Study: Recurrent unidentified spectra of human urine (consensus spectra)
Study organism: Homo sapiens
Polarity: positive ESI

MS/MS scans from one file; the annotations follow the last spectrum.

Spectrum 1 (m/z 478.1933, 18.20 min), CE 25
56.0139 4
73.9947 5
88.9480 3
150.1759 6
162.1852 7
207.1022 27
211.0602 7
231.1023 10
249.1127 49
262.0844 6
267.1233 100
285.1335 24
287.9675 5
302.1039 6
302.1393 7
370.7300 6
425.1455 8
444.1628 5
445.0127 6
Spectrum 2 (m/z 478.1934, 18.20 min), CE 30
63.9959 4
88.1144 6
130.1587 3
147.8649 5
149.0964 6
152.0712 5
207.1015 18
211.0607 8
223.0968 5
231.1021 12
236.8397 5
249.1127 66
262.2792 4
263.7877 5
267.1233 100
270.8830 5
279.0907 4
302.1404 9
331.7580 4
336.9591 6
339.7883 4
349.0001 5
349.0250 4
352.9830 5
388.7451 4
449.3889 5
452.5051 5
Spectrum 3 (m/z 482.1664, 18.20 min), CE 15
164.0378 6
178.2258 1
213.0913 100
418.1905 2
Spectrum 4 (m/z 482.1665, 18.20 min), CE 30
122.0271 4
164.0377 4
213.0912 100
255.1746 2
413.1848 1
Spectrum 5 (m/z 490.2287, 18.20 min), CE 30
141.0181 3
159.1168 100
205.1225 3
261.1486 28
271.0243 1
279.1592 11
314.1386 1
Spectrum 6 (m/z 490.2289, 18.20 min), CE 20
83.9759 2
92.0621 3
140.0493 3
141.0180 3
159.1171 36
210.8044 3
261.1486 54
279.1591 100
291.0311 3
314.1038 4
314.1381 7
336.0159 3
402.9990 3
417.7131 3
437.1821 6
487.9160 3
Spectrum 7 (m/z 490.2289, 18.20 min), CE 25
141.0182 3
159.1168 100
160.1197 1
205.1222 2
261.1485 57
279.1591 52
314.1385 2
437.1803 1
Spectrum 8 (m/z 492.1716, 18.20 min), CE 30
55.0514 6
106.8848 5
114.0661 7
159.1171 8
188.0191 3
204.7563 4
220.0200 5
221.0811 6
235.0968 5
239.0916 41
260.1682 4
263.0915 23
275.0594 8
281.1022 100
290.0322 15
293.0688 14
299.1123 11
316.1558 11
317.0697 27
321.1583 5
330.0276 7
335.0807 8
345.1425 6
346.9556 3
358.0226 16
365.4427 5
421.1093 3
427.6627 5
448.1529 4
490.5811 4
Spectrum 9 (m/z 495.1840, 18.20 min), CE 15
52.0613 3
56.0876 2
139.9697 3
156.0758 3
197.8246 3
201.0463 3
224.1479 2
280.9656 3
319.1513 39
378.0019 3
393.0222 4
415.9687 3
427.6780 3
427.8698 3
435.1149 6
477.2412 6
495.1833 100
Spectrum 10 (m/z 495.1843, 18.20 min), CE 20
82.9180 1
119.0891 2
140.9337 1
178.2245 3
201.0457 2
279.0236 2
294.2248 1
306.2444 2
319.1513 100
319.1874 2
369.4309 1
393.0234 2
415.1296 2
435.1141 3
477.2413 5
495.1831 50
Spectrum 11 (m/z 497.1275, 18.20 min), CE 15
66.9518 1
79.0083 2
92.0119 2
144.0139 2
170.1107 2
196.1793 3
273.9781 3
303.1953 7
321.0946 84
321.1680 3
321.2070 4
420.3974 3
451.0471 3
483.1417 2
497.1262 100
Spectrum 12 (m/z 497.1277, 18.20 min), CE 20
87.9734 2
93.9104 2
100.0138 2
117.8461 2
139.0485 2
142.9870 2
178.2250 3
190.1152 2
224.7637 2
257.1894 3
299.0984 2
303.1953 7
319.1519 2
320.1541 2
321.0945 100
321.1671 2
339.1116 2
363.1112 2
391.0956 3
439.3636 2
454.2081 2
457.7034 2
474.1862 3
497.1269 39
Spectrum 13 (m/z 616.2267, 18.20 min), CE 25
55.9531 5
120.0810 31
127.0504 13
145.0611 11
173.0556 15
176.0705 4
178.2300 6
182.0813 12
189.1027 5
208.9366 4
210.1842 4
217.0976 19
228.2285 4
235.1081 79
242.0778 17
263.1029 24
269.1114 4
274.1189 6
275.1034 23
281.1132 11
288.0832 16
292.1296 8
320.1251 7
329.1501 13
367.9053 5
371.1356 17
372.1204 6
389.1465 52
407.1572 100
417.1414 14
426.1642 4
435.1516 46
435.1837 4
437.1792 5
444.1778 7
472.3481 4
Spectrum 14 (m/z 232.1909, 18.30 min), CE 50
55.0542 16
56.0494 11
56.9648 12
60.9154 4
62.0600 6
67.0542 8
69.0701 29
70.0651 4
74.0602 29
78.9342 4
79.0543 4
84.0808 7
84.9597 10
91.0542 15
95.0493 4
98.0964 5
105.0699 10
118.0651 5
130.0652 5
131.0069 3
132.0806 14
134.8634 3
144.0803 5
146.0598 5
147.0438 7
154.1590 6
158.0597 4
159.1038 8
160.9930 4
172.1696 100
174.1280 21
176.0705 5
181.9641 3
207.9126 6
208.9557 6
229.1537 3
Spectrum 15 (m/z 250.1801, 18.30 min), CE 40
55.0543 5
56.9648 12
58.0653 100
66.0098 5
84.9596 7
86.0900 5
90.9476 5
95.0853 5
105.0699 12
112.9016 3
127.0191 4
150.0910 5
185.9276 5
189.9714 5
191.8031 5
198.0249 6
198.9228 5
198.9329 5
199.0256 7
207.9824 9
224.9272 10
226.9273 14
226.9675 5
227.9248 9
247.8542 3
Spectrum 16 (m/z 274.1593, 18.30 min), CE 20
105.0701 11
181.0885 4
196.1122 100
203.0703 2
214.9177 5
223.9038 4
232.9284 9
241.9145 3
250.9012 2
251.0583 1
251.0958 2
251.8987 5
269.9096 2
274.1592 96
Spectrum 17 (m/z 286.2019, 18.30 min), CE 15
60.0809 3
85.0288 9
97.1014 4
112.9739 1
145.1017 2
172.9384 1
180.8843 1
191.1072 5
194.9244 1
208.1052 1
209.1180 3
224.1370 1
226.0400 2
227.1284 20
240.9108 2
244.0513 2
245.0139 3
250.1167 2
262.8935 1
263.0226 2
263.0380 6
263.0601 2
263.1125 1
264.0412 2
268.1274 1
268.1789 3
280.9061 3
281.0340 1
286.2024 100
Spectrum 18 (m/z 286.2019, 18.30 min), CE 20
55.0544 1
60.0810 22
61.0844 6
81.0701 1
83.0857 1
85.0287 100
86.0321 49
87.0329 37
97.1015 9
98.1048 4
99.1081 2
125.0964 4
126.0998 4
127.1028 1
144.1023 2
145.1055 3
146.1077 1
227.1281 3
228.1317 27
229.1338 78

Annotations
1 (478.1933): C20H32NO12+; most likely C20H28O12 as [M+NH4]+. No structure assigned.
2 (478.1934): Main product ions: 267.1233 C14H19O5+, 249.1127 C14H17O4+, 231.1021 C14H15O3+, 207.1015 C12H15O3+. C20H32NO12+; most likely C20H28O12 as [M+NH4]+. No structure assigned.
3 (482.1664): Composition C22H28NO11+; not identified further. Another ion of the same compound would help confirm this.
4 (482.1665): Composition C22H28NO11+; not identified further. Another ion of the same compound would help confirm this.
5 (490.2287): C22H36NO11+; most likely C22H32O11 as [M+NH4]+. No structure assigned.
6 (490.2289): Fragments: 279.1591 C16H23O4+, 261.1486 C16H21O3+. C22H36NO11+; most likely C22H32O11 as [M+NH4]+. No structure assigned.
7 (490.2289): C22H36NO11+; most likely C22H32O11 as [M+NH4]+. No structure assigned.
8 (492.1716): C20H30NO13+; most likely C20H26O13 as [M+NH4]+. No structure assigned.
9 (495.1840): C22H32NaO11+; most likely C22H32O11 as [M+Na]+. No structure assigned. Another ion of the same compound would help confirm this.
10 (495.1843): Composition C22H32NaO11+; not identified further.
11 (497.1275): C20H26NaO13+; most likely C20H26O13 as [M+Na]+. No structure assigned. Another ion of the same compound would help confirm this.
12 (497.1277): C20H26NaO13+; most likely C20H26O13 as [M+Na]+. No structure assigned. Another ion of the same compound would help confirm this.
13 (616.2267): Fragment formulas: 435.1516 C19H23N4O8+, 407.1572 C18H23N4O7+, 389.1465 C18H21N4O6+, 235.1081 C12H15N2O3+. C28H34N5O11+; most likely C28H33N5O11 as [M+H]+. No structure assigned.
Candidates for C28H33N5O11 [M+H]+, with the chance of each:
NC(CC(=O)O)C(=O)NCC(=O)NC(CC(=O)O)C(=O)NC(Cc1ccccc1)C(=O)NC(Cc1ccc(O)cc1)C(=O)O (in silico), p=14%
something else, p=86%
14 (232.1909): C12H26NO3+; most likely C12H25NO3 as [M+H]+. No structure assigned.
15 (250.1801): Fragment formulas: 150.0910 C9H12NO+, 105.0699 C8H9+, 95.0853 C7H11+, 58.0653 C3H8N+, 55.0543 C4H7+. C15H24NO2+; most likely C15H23NO2 as [M+H]+. No structure assigned.
Candidates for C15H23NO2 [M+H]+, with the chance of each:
N,O-Desmethyltramadol, CN(C)CC1CCCCC1(O)c1cccc(O)c1, p=43%
COc1cccc(C2(O)CCCC2CN(C)C)c1, p=3%
something else, p=54%
16 (274.1593): C20H20N+; most likely C20H19N as [M+H]+. No structure assigned.
Candidates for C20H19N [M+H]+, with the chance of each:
N-phenyl-2-(1-phenylethyl)aniline, CC(c1ccccc1)c1ccccc1Nc1ccccc1, p=40%
CC(c1ccccc1)c1cccc(-c2ccccc2)c1N (in silico), p=7%
something else, p=53%
17 (286.2019): acylcarnitine; CAR 8:1; C15H27NO4; [M+H]+.
18 (286.2019): CAR 8:1, C15H27NO4, [M+H]+; acylcarnitine by its class-specific fragments.
